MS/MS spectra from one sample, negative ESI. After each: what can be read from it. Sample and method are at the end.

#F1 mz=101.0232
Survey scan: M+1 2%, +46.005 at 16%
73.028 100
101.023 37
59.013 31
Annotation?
The ion is C4H5O3-. tR 13.7 min. Collision energy 30.
Fragment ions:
- 101.023 = C4H5O3- (precursor)
- 73.028 = C3H5O2- (CO lost)
- 59.013 = C2H3O2- (C2H2O lost)

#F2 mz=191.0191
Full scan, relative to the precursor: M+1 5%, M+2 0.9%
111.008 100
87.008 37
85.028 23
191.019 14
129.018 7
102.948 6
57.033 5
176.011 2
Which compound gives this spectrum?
Putatively Citric acid (C6H8O7, [M-H]-): O=C(O)CC(O)(CC(=O)O)C(=O)O. (Organic acids and derivatives / Carboxylic acids and derivatives). tR 13.7 min. Collision energy 30.
Fragment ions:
- 191.019 = C6H7O7- (precursor)
- 129.018 = C5H5O4- (CH2O3 lost)
- 111.008 = C5H3O3- (CH4O4 lost)
- 87.008 = C3H3O3-
- 85.028 = C4H5O2-
- 57.033 = C3H5O-

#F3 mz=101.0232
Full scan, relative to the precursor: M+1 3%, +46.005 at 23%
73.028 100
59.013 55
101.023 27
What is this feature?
The ion is C4H5O3-. tR 13.7 min. Collision energy 30.
Fragment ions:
- 101.023 = C4H5O3- (precursor)
- 73.028 = C3H5O2- (CO lost)
- 59.013 = C2H3O2- (C2H2O lost)

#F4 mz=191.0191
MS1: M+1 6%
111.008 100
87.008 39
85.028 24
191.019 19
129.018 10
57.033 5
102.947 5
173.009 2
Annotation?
[M-H]- of Citric acid (C6H8O7); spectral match. O=C(O)CC(O)(CC(=O)O)C(=O)O. (Carboxylic acids and derivatives). tR 13.8 min. Collision energy 30.
Fragment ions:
- 191.019 = C6H7O7- (precursor)
- 129.018 = C5H5O4- (CH2O3 lost)
- 111.008 = C5H3O3- (CH4O4 lost)
- 87.008 = C3H3O3-
- 85.028 = C4H5O2-
- 57.033 = C3H5O-

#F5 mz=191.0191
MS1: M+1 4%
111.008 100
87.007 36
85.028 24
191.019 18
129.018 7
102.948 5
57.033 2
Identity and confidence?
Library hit: Citric acid; C6H8O7; [M-H]-; O=C(O)CC(O)(CC(=O)O)C(=O)O. Class: Carboxylic acids and derivatives. tR 13.8 min. Collision energy 30.
Fragment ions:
- 191.019 = C6H7O7- (precursor)
- 129.018 = C5H5O4- (CH2O3 lost)
- 111.008 = C5H3O3- (CH4O4 lost)
- 87.007 = C3H3O3-
- 85.028 = C4H5O2-
- 57.033 = C3H5O-

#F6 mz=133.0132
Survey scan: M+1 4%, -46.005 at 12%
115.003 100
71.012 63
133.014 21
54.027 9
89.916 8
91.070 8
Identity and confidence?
The ion is C4H5O5-. tR 13.8 min. Collision energy 30.
Fragment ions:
- 133.014 = C4H5O5- (precursor)
- 115.003 = C4H3O4- (H2O lost)
- 71.012 = C3H3O2- (CH2O3 lost)

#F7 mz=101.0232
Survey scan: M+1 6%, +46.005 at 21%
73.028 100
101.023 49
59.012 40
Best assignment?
The ion is C4H5O3-. tR 13.8 min. Collision energy 30.
Fragment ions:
- 101.023 = C4H5O3- (precursor)
- 73.028 = C3H5O2- (CO lost)
- 59.012 = C2H3O2- (C2H2O lost)

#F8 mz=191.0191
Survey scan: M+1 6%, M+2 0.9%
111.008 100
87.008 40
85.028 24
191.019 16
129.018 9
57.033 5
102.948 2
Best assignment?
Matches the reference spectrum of Citric acid. Formula C6H8O7, ion [M-H]-, structure O=C(O)CC(O)(CC(=O)O)C(=O)O. tR 13.9 min. Collision energy 30.
Fragment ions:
- 191.019 = C6H7O7- (precursor)
- 129.018 = C5H5O4- (CH2O3 lost)
- 111.008 = C5H3O3- (CH4O4 lost)
- 87.008 = C3H3O3-
- 85.028 = C4H5O2-
- 57.033 = C3H5O-

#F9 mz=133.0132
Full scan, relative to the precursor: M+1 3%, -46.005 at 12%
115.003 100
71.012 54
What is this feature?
The ion is C4H5O5-. tR 13.9 min. Collision energy 30.
Fragment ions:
- 115.003 = C4H3O4- (H2O lost)
- 71.012 = C3H3O2- (CH2O3 lost)

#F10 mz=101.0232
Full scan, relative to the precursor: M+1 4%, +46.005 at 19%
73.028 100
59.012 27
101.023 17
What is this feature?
The ion is C4H5O3-. tR 13.9 min. Collision energy 30.
Fragment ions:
- 101.023 = C4H5O3- (precursor)
- 73.028 = C3H5O2- (CO lost)
- 59.012 = C2H3O2- (C2H2O lost)

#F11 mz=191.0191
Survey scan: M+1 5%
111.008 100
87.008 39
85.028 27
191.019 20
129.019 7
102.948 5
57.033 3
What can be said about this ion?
Putatively Citric acid (C6H8O7, [M-H]-): O=C(O)CC(O)(CC(=O)O)C(=O)O. Compound class: Organic acids and derivatives > Carboxylic acids and derivatives. tR 13.9 min. Collision energy 30.
Fragment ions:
- 191.019 = C6H7O7- (precursor)
- 129.019 = C5H5O4- (CH2O3 lost)
- 111.008 = C5H3O3- (CH4O4 lost)
- 87.008 = C3H3O3-
- 85.028 = C4H5O2-
- 57.033 = C3H5O-

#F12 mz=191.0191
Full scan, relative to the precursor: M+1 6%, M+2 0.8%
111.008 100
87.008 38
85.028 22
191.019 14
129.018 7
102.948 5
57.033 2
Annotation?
Level 2: Citric acid | C6H8O7 | [M-H]- | O=C(O)CC(O)(CC(=O)O)C(=O)O. tR 14.0 min. Collision energy 30.
Fragment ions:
- 191.019 = C6H7O7- (precursor)
- 129.018 = C5H5O4- (CH2O3 lost)
- 111.008 = C5H3O3- (CH4O4 lost)
- 87.008 = C3H3O3-
- 85.028 = C4H5O2-
- 57.033 = C3H5O-

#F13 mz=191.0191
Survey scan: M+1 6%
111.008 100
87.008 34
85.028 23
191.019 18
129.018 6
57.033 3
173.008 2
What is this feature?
[M-H]- of Citric acid (C6H8O7); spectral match. O=C(O)CC(O)(CC(=O)O)C(=O)O. Class: Organic acids and derivatives / Carboxylic acids and derivatives. tR 14.0 min. Collision energy 30.
Fragment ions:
- 191.019 = C6H7O7- (precursor)
- 173.008 = C6H5O6- (H2O lost)
- 129.018 = C5H5O4- (CH2O3 lost)
- 111.008 = C5H3O3- (CH4O4 lost)
- 87.008 = C3H3O3-
- 85.028 = C4H5O2-
- 57.033 = C3H5O-

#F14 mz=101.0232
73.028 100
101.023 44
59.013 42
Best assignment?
The ion is C4H5O3-. tR 14.0 min. Collision energy 30.
Fragment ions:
- 101.023 = C4H5O3- (precursor)
- 73.028 = C3H5O2- (CO lost)
- 59.013 = C2H3O2- (C2H2O lost)

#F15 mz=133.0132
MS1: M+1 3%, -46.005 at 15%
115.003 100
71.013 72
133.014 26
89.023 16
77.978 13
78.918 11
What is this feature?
The ion is C4H5O5-. tR 14.1 min. Collision energy 30.
Fragment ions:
- 133.014 = C4H5O5- (precursor)
- 115.003 = C4H3O4- (H2O lost)
- 89.023 = C3H5O3- (CO2 lost)
- 71.013 = C3H3O2- (CH2O3 lost)

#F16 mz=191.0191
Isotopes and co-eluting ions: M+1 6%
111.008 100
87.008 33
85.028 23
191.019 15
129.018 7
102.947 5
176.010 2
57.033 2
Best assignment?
Level 2: Citric acid | C6H8O7 | [M-H]- | O=C(O)CC(O)(CC(=O)O)C(=O)O. tR 14.1 min. Collision energy 30.
Fragment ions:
- 191.019 = C6H7O7- (precursor)
- 129.018 = C5H5O4- (CH2O3 lost)
- 111.008 = C5H3O3- (CH4O4 lost)
- 87.008 = C3H3O3-
- 85.028 = C4H5O2-
- 57.033 = C3H5O-

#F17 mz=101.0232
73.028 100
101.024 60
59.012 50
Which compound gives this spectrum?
The ion is C4H5O3-. tR 14.1 min. Collision energy 30.
Fragment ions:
- 101.024 = C4H5O3- (precursor)
- 73.028 = C3H5O2- (CO lost)
- 59.012 = C2H3O2- (C2H2O lost)

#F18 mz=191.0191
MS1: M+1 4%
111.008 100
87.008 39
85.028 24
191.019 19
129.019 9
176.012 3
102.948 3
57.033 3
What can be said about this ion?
C6H8O7, seen as [M-H]-. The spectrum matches Citric acid, O=C(O)CC(O)(CC(=O)O)C(=O)O (MSI level 2). tR 14.2 min. Collision energy 30.
Fragment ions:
- 191.019 = C6H7O7- (precursor)
- 129.019 = C5H5O4- (CH2O3 lost)
- 111.008 = C5H3O3- (CH4O4 lost)
- 87.008 = C3H3O3-
- 85.028 = C4H5O2-
- 57.033 = C3H5O-

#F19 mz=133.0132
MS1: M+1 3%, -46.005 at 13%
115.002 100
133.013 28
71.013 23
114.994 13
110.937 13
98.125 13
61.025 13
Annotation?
The ion is C4H5O5-. tR 14.2 min. Collision energy 30.
Fragment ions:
- 133.013 = C4H5O5- (precursor)
- 115.002 = C4H3O4- (H2O lost)
- 71.013 = C3H3O2- (CH2O3 lost)

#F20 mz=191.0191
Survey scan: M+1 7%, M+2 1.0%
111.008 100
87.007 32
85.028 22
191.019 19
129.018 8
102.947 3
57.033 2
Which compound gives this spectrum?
[M-H]- of Citric acid (C6H8O7); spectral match. O=C(O)CC(O)(CC(=O)O)C(=O)O. Class: Organic acids and derivatives / Carboxylic acids and derivatives. tR 14.2 min. Collision energy 30.
Fragment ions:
- 191.019 = C6H7O7- (precursor)
- 129.018 = C5H5O4- (CH2O3 lost)
- 111.008 = C5H3O3- (CH4O4 lost)
- 87.007 = C3H3O3-
- 85.028 = C4H5O2-
- 57.033 = C3H5O-

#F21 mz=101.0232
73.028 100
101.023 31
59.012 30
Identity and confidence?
The ion is C4H5O3-. tR 14.2 min. Collision energy 30.
Fragment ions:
- 101.023 = C4H5O3- (precursor)
- 73.028 = C3H5O2- (CO lost)
- 59.012 = C2H3O2- (C2H2O lost)

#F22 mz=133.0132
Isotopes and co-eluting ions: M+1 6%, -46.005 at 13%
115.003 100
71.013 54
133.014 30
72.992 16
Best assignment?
The ion is C4H5O5-. tR 14.2 min. Collision energy 30.
Fragment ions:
- 133.014 = C4H5O5- (precursor)
- 115.003 = C4H3O4- (H2O lost)
- 72.992 = C2HO3- (C2H4O2 lost)
- 71.013 = C3H3O2- (CH2O3 lost)

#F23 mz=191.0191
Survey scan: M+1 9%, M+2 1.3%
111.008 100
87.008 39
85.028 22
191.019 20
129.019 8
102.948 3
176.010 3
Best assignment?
Level 2: Citric acid | C6H8O7 | [M-H]- | O=C(O)C(O)(CC(=O)O)CC(=O)O. tR 14.3 min. Collision energy 30.
Fragment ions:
- 191.019 = C6H7O7- (precursor)
- 129.019 = C5H5O4- (CH2O3 lost)
- 111.008 = C5H3O3- (CH4O4 lost)
- 87.008 = C3H3O3-
- 85.028 = C4H5O2-

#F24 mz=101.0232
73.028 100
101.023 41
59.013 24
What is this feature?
The ion is C4H5O3-. tR 14.3 min. Collision energy 30.
Fragment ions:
- 101.023 = C4H5O3- (precursor)
- 73.028 = C3H5O2- (CO lost)
- 59.013 = C2H3O2- (C2H2O lost)

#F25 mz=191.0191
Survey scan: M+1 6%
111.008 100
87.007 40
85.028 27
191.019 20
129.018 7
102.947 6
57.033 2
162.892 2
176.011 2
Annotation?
[M-H]- of Citric acid (C6H8O7); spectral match. O=C(O)CC(O)(CC(=O)O)C(=O)O. tR 14.3 min. Collision energy 30.
Fragment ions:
- 191.019 = C6H7O7- (precursor)
- 129.018 = C5H5O4- (CH2O3 lost)
- 111.008 = C5H3O3- (CH4O4 lost)
- 87.007 = C3H3O3-
- 85.028 = C4H5O2-
- 57.033 = C3H5O-

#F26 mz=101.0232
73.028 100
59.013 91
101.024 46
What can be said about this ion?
The ion is C4H5O3-. tR 14.3 min. Collision energy 30.
Fragment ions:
- 101.024 = C4H5O3- (precursor)
- 73.028 = C3H5O2- (CO lost)
- 59.013 = C2H3O2- (C2H2O lost)

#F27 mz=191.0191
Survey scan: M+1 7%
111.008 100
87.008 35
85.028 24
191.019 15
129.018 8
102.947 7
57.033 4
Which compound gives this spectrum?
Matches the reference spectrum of Citric acid. Formula C6H8O7, ion [M-H]-, structure O=C(O)CC(O)(CC(=O)O)C(=O)O. tR 14.4 min. Collision energy 30.
Fragment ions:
- 191.019 = C6H7O7- (precursor)
- 129.018 = C5H5O4- (CH2O3 lost)
- 111.008 = C5H3O3- (CH4O4 lost)
- 87.008 = C3H3O3-
- 85.028 = C4H5O2-
- 57.033 = C3H5O-

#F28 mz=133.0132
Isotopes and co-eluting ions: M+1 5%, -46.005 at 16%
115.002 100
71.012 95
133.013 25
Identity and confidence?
The ion is C4H5O5-. tR 14.4 min. Collision energy 30.
Fragment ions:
- 133.013 = C4H5O5- (precursor)
- 115.002 = C4H3O4- (H2O lost)
- 71.012 = C3H3O2- (CH2O3 lost)

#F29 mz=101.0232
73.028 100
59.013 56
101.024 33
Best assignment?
The ion is C4H5O3-. tR 14.4 min. Collision energy 30.
Fragment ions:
- 101.024 = C4H5O3- (precursor)
- 73.028 = C3H5O2- (CO lost)
- 59.013 = C2H3O2- (C2H2O lost)

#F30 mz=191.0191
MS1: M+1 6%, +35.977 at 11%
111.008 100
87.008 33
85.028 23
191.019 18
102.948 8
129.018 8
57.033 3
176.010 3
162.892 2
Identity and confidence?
Putatively Citric acid (C6H8O7, [M-H]-): O=C(O)CC(O)(CC(=O)O)C(=O)O. tR 14.4 min. Collision energy 30.
Fragment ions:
- 191.019 = C6H7O7- (precursor)
- 129.018 = C5H5O4- (CH2O3 lost)
- 111.008 = C5H3O3- (CH4O4 lost)
- 87.008 = C3H3O3-
- 85.028 = C4H5O2-
- 57.033 = C3H5O-

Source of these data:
Species: Arabidopsis thaliana
Mass spectrometer: Thermo Q Exactive HF hybrid Orbitrap
This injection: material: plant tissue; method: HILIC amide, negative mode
Title: Arabidopsis Nit1 knockout metabolomics
Accession: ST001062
